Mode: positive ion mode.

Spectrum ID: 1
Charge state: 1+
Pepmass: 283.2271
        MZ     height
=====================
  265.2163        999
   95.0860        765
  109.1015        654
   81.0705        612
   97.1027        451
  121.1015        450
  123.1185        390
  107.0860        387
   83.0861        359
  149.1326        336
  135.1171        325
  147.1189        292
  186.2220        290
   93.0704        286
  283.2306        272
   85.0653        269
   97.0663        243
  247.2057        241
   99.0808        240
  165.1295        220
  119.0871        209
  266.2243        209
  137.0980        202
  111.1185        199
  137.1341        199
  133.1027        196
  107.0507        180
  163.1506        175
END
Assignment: Level 3: related to FA 16:1, with +CO (+27.9949 Da). (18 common, 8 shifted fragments) So [M+H]+ of C17H30O3. The scaffold is a hypothesis. Eluted at 5.3 min.
Peak formulas, by exact mass: 283.2306: C17H31O3+ precursor; 265.2163: C17H29O2+ (H2O lost); 247.2057: C17H27O+ (2 H2O lost); 149.1326: C11H17+; 135.1171: C10H15+; 121.1015: C9H13+; 109.1015: C8H13+; 107.0860: C8H11+; 99.0808: C6H11O+; 95.0860: C7H11+; 93.0704: C7H9+; 85.0653: C5H9O+; 83.0861: C6H11+; 81.0705: C6H9+

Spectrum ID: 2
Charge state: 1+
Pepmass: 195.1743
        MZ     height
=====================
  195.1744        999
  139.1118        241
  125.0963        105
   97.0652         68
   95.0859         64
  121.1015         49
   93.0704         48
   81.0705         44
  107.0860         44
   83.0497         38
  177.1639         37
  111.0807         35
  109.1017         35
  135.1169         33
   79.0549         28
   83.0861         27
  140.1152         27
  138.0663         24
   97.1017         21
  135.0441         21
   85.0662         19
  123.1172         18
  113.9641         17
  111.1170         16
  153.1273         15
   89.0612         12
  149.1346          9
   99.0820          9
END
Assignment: Ion formula C13H23O+; adduct and structure open. Eluted at 5.4 min.
Peak formulas, by exact mass: 195.1744: C13H23O+ precursor; 177.1639: C13H21+ (H2O lost); 153.1273: C10H17O+ (C3H6 lost); 139.1118: C9H15O+ (C4H8 lost); 135.1169: C10H15+ (C3H8O lost); 125.0963: C8H13O+ (C5H10 lost); 123.1172: C9H15+ (C4H8O lost); 121.1015: C9H13+ (C4H10O lost); 111.1170: C8H15+ (C5H8O lost); 111.0807: C7H11O+ (C6H12 lost); 109.1017: C8H13+ (C5H10O lost); 107.0860: C8H11+ (C5H12O lost); 97.1017: C7H13+ (C6H10O lost); 97.0652: C6H9O+ (C7H14 lost); 95.0859: C7H11+; 93.0704: C7H9+; 83.0861: C6H11+; 83.0497: C5H7O+; 81.0705: C6H9+; 79.0549: C6H7+

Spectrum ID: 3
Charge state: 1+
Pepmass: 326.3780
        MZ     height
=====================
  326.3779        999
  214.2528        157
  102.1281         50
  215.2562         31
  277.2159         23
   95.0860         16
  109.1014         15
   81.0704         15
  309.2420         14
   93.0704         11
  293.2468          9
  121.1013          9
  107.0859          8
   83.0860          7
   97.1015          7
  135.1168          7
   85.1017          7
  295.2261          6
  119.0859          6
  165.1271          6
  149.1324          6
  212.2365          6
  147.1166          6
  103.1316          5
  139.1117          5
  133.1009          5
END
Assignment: Ion formula C22H48N+; adduct and structure open. Likely class: Organonitrogen compounds. Eluted at 5.4 min.
Peak formulas, by exact mass: 326.3779: C22H48N+ precursor; 214.2528: C14H32N+; 102.1281: C6H16N+; 97.1015: C7H13+; 85.1017: C6H13+; 83.0860: C6H11+

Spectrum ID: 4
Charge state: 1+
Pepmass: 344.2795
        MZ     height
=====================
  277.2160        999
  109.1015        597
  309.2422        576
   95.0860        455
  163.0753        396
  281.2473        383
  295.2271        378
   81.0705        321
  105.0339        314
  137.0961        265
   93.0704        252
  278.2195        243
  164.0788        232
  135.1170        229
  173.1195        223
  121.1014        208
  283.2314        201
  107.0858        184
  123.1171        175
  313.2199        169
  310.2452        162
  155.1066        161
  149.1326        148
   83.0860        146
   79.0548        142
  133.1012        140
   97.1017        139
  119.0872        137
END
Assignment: Ion formula C19H38NO4+; adduct and structure open. Likely class: Fatty Acyls. Eluted at 5.4 min.
Peak formulas, by exact mass: 309.2422: C19H33O3+ (H2O + NH3 lost); 295.2271: C18H31O3+ (CH7NO lost); 281.2473: C18H33O2+ (CH5NO2 lost); 277.2160: C18H29O2+ (CH9NO2 lost); 173.1195: C12H15N+•; 163.0753: C10H11O2+; 155.1066: C9H15O2+; 149.1326: C11H17+; 137.0961: C9H13O+; 135.1170: C10H15+; 133.1012: C10H13+; 123.1171: C9H15+; 121.1014: C9H13+; 109.1015: C8H13+; 107.0858: C8H11+; 105.0339: C7H5O+; 97.1017: C7H13+; 95.0860: C7H11+; 93.0704: C7H9+; 83.0860: C6H11+; 81.0705: C6H9+; 79.0548: C6H7+

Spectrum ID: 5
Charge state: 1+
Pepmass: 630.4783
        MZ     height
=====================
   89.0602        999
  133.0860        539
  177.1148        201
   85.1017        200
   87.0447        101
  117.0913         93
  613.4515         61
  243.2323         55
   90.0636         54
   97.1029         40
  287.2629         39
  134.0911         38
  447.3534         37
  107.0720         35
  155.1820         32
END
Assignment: Ion formula C31H68NO11+; adduct and structure open. Likely class: Organooxygen compounds. Eluted at 5.4 min.
Peak formulas, by exact mass: 613.4515: C31H65O11+ (NH3 lost); 243.2323: C15H31O2+; 177.1148: C11H15NO+•; 133.0860: C6H13O3+; 117.0913: C6H13O2+; 89.0602: C4H9O2+; 87.0447: C4H7O2+; 85.1017: C6H13+

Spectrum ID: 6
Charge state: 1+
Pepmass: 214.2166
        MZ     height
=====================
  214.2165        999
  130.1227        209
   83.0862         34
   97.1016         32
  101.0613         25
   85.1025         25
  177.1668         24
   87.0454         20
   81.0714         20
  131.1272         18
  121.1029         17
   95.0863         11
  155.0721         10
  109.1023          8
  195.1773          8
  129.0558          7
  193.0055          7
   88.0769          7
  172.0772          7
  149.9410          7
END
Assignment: Ion C13H28NO+, likely [M+H]+ of C13H27NO; structure open. Eluted at 5.4 min.
Peak formulas, by exact mass: 214.2165: C13H28NO+ precursor; 130.1227: C7H16NO+ (C6H12 lost); 97.1016: C7H13+; 95.0863: C7H11+; 83.0862: C6H11+

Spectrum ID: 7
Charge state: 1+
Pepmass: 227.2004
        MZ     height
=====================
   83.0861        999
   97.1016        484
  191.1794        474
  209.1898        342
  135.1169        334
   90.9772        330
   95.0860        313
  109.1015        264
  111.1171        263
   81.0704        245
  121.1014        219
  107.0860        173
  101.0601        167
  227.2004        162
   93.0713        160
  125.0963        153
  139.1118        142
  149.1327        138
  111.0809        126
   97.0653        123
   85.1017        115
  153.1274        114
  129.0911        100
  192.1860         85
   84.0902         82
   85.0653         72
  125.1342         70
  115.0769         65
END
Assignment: Ion C14H27O2+, likely [M+H]+ of C14H26O2; structure open. Eluted at 5.5 min.
Structure candidates, most likely first: delta-Tetradecalactone, CCCCCCCCCC1CCCC(=O)O1 as [M+H]+: 0.25; gamma-Tetradecalactone, CCCCCCCCCCC1CCC(=O)O1 as [M+H]+: 0.07; hydroxytetradecanoate, CCCCCCCCCCCC(O)CC(=O)O as [M+H-H2O]+: 0.06; something else: 0.62
Peak formulas, by exact mass: 227.2004: C14H27O2+ precursor; 209.1898: C14H25O+ (H2O lost); 191.1794: C14H23+ (2 H2O lost); 153.1274: C10H17O+ (C4H10O lost); 149.1327: C11H17+ (C3H10O2 lost); 139.1118: C9H15O+ (C5H12O lost); 129.0911: C7H13O2+ (C7H14 lost); 125.0963: C8H13O+; 121.1014: C9H13+; 111.1171: C8H15+; 111.0809: C7H11O+; 109.1015: C8H13+; 107.0860: C8H11+; 101.0601: C5H9O2+; 97.1016: C7H13+; 97.0653: C6H9O+; 95.0860: C7H11+; 85.1017: C6H13+; 85.0653: C5H9O+; 83.0861: C6H11+; 81.0704: C6H9+

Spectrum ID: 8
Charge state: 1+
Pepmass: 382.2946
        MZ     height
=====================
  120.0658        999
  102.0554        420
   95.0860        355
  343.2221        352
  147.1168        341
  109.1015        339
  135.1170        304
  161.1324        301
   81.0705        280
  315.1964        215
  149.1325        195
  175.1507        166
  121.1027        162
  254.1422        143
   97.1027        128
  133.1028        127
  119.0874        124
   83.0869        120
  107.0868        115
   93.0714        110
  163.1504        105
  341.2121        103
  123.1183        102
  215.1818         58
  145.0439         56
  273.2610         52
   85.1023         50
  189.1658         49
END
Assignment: Ion formula C22H40NO4+; adduct and structure open. Eluted at 5.5 min.
Peak formulas, by exact mass: 161.1324: C12H17+; 149.1325: C11H17+; 147.1168: C11H15+; 135.1170: C10H15+; 120.0658: C4H10NO3+; 109.1015: C8H13+; 107.0868: C8H11+; 102.0554: C4H8NO2+; 95.0860: C7H11+; 85.1023: C6H13+; 81.0705: C6H9+

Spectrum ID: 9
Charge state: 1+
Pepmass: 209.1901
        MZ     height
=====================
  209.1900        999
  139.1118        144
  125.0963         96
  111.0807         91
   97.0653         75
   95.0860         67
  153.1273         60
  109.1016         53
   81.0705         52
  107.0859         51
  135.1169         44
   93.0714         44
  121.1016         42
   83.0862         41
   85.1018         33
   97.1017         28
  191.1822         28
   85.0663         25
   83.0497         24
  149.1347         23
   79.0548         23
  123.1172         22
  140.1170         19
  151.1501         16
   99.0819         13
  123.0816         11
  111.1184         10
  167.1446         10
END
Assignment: Ion formula C14H25O+; adduct and structure open. Eluted at 5.5 min.
Peak formulas, by exact mass: 209.1900: C14H25O+ precursor; 153.1273: C10H17O+ (C4H8 lost); 139.1118: C9H15O+ (C5H10 lost); 135.1169: C10H15+ (C4H10O lost); 125.0963: C8H13O+ (C6H12 lost); 123.1172: C9H15+ (C5H10O lost); 123.0816: C8H11O+ (C6H14 lost); 121.1016: C9H13+ (C5H12O lost); 111.0807: C7H11O+ (C7H14 lost); 109.1016: C8H13+; 107.0859: C8H11+; 97.1017: C7H13+; 97.0653: C6H9O+; 95.0860: C7H11+; 85.1018: C6H13+; 83.0862: C6H11+; 83.0497: C5H7O+; 81.0705: C6H9+; 79.0548: C6H7+

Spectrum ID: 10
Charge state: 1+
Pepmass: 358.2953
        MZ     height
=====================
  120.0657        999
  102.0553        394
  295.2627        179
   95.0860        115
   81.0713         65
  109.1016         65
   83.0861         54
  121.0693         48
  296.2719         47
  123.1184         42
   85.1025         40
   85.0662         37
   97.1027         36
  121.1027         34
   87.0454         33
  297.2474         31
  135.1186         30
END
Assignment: Ion formula C20H40NO4+; adduct and structure open. Eluted at 5.5 min.
Peak formulas, by exact mass: 120.0657: C4H10NO3+; 109.1016: C8H13+; 102.0553: C4H8NO2+; 95.0860: C7H11+; 83.0861: C6H11+

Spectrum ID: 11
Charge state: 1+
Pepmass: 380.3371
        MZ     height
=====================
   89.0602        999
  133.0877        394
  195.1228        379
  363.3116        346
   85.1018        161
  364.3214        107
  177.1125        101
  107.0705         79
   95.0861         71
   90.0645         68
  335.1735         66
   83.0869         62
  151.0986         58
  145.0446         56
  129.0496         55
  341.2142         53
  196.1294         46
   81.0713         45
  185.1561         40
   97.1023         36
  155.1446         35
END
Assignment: Ion formula C20H46NO5+; adduct and structure open. Another ion of the same compound would help confirm this. Eluted at 5.6 min.
Peak formulas, by exact mass: 363.3116: C20H43O5+ (NH3 lost); 195.1228: C8H19O5+; 107.0705: C4H11O3+; 95.0861: C7H11+; 85.1018: C6H13+

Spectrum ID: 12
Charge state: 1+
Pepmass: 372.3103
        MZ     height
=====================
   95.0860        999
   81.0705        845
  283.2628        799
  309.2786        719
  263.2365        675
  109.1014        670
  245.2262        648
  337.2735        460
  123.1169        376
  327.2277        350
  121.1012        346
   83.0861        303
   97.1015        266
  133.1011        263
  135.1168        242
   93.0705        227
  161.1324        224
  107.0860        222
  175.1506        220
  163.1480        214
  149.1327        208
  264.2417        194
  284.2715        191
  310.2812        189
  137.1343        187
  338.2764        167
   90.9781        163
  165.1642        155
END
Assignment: Ion C21H42NO4+, likely [M+NH4]+ of C21H38O4; structure open. Eluted at 5.6 min.
Peak formulas, by exact mass: 337.2735: C21H37O3+ (H2O + NH3 lost); 309.2786: C20H37O2+ (CH5NO2 lost); 283.2628: C18H35O2+ (C3H7NO2 lost); 245.2262: C18H29+; 165.1642: C12H21+; 163.1480: C12H19+; 161.1324: C12H17+; 149.1327: C11H17+; 135.1168: C10H15+; 133.1011: C10H13+; 123.1169: C9H15+; 121.1012: C9H13+; 109.1014: C8H13+; 107.0860: C8H11+; 97.1015: C7H13+; 95.0860: C7H11+; 93.0705: C7H9+; 83.0861: C6H11+; 81.0705: C6H9+

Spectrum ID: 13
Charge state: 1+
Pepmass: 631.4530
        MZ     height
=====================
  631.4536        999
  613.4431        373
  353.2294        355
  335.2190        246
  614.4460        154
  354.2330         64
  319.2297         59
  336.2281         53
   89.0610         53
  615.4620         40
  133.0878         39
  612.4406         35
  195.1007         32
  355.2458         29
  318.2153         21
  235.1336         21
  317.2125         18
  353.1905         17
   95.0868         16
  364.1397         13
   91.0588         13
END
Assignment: Ion C36H64NaO7+, likely [M+Na]+ of C36H64O7; structure open. Likely class: Fatty Acyls. Eluted at 5.7 min.
Peak formulas, by exact mass: 631.4536: C36H64NaO7+ precursor; 613.4431: C36H62NaO6+ (H2O lost); 355.2458: C18H36NaO5+; 353.2294: C18H34NaO5+; 335.2190: C18H32NaO4+; 317.2125: C20H29O3+; 235.1336: C14H19O3+; 195.1007: C9H16NaO3+; 95.0868: C7H11+

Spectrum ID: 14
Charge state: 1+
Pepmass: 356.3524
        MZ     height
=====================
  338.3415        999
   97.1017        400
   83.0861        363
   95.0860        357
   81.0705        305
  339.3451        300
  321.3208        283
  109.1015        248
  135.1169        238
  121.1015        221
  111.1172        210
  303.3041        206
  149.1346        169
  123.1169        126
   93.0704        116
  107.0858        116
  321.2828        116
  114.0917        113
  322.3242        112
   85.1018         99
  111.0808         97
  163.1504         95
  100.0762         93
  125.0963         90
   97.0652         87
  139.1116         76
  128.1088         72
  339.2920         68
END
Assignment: Ion C22H46NO2+, likely [M+H]+ of C22H45NO2; structure open. Likely class: Fatty Acyls. Eluted at 5.7 min.
Peak formulas, by exact mass: 338.3415: C22H44NO+ (H2O lost); 139.1116: C9H15O+; 135.1169: C10H15+; 125.0963: C8H13O+; 123.1169: C9H15+; 121.1015: C9H13+; 114.0917: C6H12NO+; 111.1172: C8H15+; 111.0808: C7H11O+; 109.1015: C8H13+; 107.0858: C8H11+; 100.0762: C5H10NO+; 97.1017: C7H13+; 97.0652: C6H9O+; 95.0860: C7H11+; 93.0704: C7H9+; 85.1018: C6H13+; 83.0861: C6H11+; 81.0705: C6H9+

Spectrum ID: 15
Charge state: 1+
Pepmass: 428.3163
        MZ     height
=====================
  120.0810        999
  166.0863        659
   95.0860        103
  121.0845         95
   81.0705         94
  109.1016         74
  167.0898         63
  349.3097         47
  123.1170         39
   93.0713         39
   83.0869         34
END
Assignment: C27H41NO3, seen as [M+H]+: FA 18:2 amide of phenylalanine. Class: N-acyl amide. Eluted at 5.7 min.
Peak formulas, by exact mass: 166.0863: C9H12NO2+; 123.1170: C9H15+; 120.0810: C8H10N+; 109.1016: C8H13+; 95.0860: C7H11+; 81.0705: C6H9+

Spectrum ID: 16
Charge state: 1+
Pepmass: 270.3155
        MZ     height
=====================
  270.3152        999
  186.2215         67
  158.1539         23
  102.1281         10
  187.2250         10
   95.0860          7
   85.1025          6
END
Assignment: Ion formula C18H40N+; adduct and structure open. Likely class: Organonitrogen compounds. Eluted at 5.7 min.
Peak formulas, by exact mass: 270.3152: C18H40N+ precursor; 186.2215: C12H28N+ (C6H12 lost); 102.1281: C6H16N+

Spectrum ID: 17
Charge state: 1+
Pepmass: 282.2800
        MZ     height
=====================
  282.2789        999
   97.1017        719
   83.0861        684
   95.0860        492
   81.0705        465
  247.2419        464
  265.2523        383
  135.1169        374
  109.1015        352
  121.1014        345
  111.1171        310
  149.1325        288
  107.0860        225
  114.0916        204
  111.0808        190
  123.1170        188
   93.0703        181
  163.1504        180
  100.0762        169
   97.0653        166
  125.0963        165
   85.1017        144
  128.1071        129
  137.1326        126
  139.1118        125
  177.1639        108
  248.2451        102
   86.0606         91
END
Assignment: Ion formula C18H36NO+; adduct and structure open. Likely class: Fatty Acyls. May be an in-source fragment. Eluted at 5.7 min.
Peak formulas, by exact mass: 282.2789: C18H36NO+ precursor; 265.2523: C18H33O+ (NH3 lost); 247.2419: C18H31+ (H2O + NH3 lost); 149.1325: C11H17+; 139.1118: C9H15O+; 137.1326: C10H17+; 135.1169: C10H15+; 128.1071: C7H14NO+; 125.0963: C8H13O+; 123.1170: C9H15+; 121.1014: C9H13+; 114.0916: C6H12NO+; 111.1171: C8H15+; 111.0808: C7H11O+; 109.1015: C8H13+; 107.0860: C8H11+; 100.0762: C5H10NO+; 97.1017: C7H13+; 97.0653: C6H9O+; 95.0860: C7H11+; 93.0703: C7H9+; 86.0606: C4H8NO+; 85.1017: C6H13+; 83.0861: C6H11+; 81.0705: C6H9+

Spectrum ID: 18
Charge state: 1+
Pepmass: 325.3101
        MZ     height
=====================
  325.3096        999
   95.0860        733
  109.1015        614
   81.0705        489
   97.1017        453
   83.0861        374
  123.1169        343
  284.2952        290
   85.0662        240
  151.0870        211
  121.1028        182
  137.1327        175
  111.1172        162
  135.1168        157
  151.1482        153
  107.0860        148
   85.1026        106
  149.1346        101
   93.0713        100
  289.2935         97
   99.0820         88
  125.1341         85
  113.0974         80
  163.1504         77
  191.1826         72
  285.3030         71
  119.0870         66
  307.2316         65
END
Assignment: Ion formula C21H41O2+; adduct and structure open. Eluted at 5.8 min.
Peak formulas, by exact mass: 325.3096: C21H41O2+ precursor; 151.1482: C11H19+; 137.1327: C10H17+; 135.1168: C10H15+; 123.1169: C9H15+; 111.1172: C8H15+; 109.1015: C8H13+; 107.0860: C8H11+; 97.1017: C7H13+; 95.0860: C7H11+; 83.0861: C6H11+; 81.0705: C6H9+

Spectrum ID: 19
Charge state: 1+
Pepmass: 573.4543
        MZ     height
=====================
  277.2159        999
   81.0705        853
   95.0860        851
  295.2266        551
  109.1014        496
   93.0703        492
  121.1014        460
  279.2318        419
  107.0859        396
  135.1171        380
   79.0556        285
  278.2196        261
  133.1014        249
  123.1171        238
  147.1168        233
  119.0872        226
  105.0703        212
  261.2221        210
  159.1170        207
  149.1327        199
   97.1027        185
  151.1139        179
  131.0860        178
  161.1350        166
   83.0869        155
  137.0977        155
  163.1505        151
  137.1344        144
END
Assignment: Best ion formula, uncertain: C36H61O5+. Eluted at 5.9 min.
Peak formulas, by exact mass: 295.2266: C18H31O3+; 279.2318: C18H31O2+; 277.2159: C18H29O2+; 261.2221: C18H29O+; 159.1170: C12H15+; 149.1327: C11H17+; 147.1168: C11H15+; 135.1171: C10H15+; 133.1014: C10H13+; 131.0860: C10H11+; 123.1171: C9H15+; 121.1014: C9H13+; 109.1014: C8H13+; 107.0859: C8H11+; 105.0703: C8H9+; 95.0860: C7H11+; 93.0703: C7H9+; 81.0705: C6H9+

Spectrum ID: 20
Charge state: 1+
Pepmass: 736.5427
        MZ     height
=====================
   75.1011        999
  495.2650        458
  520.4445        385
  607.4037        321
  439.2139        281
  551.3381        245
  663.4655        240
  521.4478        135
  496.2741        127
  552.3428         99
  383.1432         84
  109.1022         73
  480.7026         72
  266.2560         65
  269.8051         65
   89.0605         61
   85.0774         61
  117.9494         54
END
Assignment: No confident match or formula. Eluted at 6.0 min.

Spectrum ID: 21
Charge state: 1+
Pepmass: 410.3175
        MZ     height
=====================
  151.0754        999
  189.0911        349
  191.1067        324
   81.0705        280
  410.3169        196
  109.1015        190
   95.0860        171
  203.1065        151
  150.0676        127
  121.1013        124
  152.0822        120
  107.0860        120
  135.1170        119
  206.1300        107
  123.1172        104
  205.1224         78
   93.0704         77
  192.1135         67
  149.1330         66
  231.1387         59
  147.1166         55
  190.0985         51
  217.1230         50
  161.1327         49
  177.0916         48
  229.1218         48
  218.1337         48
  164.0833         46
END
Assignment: Level 4: C28H42O2+. Eluted at 6.1 min.
Peak formulas, by exact mass: 410.3169: C28H42O2+ precursor; 231.1387: C15H19O2+; 217.1230: C14H17O2+; 206.1300: C13H18O2+•; 205.1224: C13H17O2+; 203.1065: C13H15O2+; 191.1067: C12H15O2+; 189.0911: C12H13O2+; 177.0916: C11H13O2+; 161.1327: C12H17+; 151.0754: C9H11O2+; 150.0676: C9H10O2+•; 149.1330: C11H17+; 147.1166: C11H15+; 135.1170: C10H15+; 123.1172: C9H15+; 121.1013: C9H13+; 109.1015: C8H13+; 107.0860: C8H11+; 95.0860: C7H11+; 93.0704: C7H9+; 81.0705: C6H9+

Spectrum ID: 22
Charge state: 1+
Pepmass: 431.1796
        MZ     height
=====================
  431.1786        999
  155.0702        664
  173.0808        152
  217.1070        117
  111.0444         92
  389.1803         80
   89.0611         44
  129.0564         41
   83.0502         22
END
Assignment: Not annotated. Eluted at 6.1 min.

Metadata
Species: Zea mays
Mass spectrometer: Q-Exactive
Sample: method: Q-Exactive LC-MS/MS
Project: 3D-Maize I
